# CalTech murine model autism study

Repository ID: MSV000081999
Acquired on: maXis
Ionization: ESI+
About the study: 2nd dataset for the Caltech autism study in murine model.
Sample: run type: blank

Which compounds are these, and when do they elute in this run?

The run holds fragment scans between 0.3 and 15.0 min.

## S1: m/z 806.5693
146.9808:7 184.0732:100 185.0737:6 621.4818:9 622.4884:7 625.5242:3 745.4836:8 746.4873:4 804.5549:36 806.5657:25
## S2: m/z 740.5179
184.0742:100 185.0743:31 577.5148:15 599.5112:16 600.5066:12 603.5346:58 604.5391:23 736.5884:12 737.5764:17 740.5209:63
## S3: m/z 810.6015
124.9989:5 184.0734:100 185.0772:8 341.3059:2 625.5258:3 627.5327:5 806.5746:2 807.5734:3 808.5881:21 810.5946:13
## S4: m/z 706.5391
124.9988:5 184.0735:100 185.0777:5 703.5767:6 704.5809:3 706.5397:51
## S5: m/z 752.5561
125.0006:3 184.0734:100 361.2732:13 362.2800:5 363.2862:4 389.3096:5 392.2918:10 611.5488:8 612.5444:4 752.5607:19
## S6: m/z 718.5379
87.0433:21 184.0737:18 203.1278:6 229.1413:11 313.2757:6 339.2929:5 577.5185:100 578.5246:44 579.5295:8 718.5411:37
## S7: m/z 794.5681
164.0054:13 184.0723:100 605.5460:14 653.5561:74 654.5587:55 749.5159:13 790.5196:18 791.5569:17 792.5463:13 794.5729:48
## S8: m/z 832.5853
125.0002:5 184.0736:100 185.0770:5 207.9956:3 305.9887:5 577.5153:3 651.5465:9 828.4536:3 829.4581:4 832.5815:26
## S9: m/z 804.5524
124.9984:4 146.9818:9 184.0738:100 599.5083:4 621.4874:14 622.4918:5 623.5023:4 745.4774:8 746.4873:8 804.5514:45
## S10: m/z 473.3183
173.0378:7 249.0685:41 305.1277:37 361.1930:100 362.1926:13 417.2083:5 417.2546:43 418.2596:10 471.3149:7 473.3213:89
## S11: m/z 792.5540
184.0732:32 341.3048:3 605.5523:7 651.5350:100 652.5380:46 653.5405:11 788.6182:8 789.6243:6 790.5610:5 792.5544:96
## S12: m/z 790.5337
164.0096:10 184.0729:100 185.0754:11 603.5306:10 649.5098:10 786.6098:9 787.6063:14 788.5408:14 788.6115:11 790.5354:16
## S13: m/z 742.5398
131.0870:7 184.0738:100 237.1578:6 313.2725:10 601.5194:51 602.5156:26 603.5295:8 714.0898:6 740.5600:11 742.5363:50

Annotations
S1 (806.5693): Likely formula C46H80NO8P ([M+H]+, ion C46H81NO8P+). Retention 11.5 min.
S2 (740.5179): Ion formula C39H76NNaO8P+; adduct and structure open. Another ion of the same compound would help confirm this. Retention 12.0 min.
S3 (810.6015): [M+H]+ of PC 38:4, C46H84NO8P (rule-based lipid annotation). Retention 11.6 min.
S4 (706.5391): Lipid: PC 30:0 (C38H76NO8P, [M+H]+). Retention 11.3 min.
S5 (752.5561): Ion formula C43H79NO7P+; adduct and structure open. Likely class: Glycerophospholipids. Retention 12.6 min.
S6 (718.5379): Ion formula C39H77NO8P+; adduct and structure open. Retention 11.9 min.
S7 (794.5681): Ion formula C45H81NO8P+; adduct and structure open. Retention 12.1 min.
S8 (832.5853): Level 3: PC 40:7 | C48H82NO8P | [M+H]+. Sum composition; the individual chains are not resolved. Retention 11.5 min.
S9 (804.5524): [M+H]+ of PC 38:7, C46H78NO8P. Retention 11.6 min.
S10 (473.3183): Likely formula C29H45O3P ([M+H]+, ion C29H46O3P+). Likely class: Benzene and substituted derivatives. Retention 11.4 min.
Candidates for C29H45O3P [M+H]+, with the chance of each: CC(C)(C)c1ccc(OP(C)(=O)Oc2ccc(C(C)(C)C)cc2C(C)(C)C)c(C(C)(C)C)c1: 25%; bis(2,4-ditert-butylphenyl) methyl phosphite, COP(Oc1ccc(C(C)(C)C)cc1C(C)(C)C)Oc1ccc(C(C)(C)C)cc1C(C)(C)C: 14%; Cc1cc(C(C)(C)C)c(OP(O)Oc2ccc(C(C)(C)C)cc2C(C)(C)C)c(C(C)(C)C)c1: 11%; other: 50%
S11 (792.5540): Ion formula C45H79NO8P+; adduct and structure open. Likely class: Glycerophospholipids. Retention 11.0 min.
S12 (790.5337): Tentative composition C45H77NO8P+. Likely class: Glycerophospholipids. Retention 11.9 min.
S13 (742.5398): Ion formula C41H77NO8P+; adduct and structure open. Likely class: Glycerophospholipids. Retention 11.1 min.
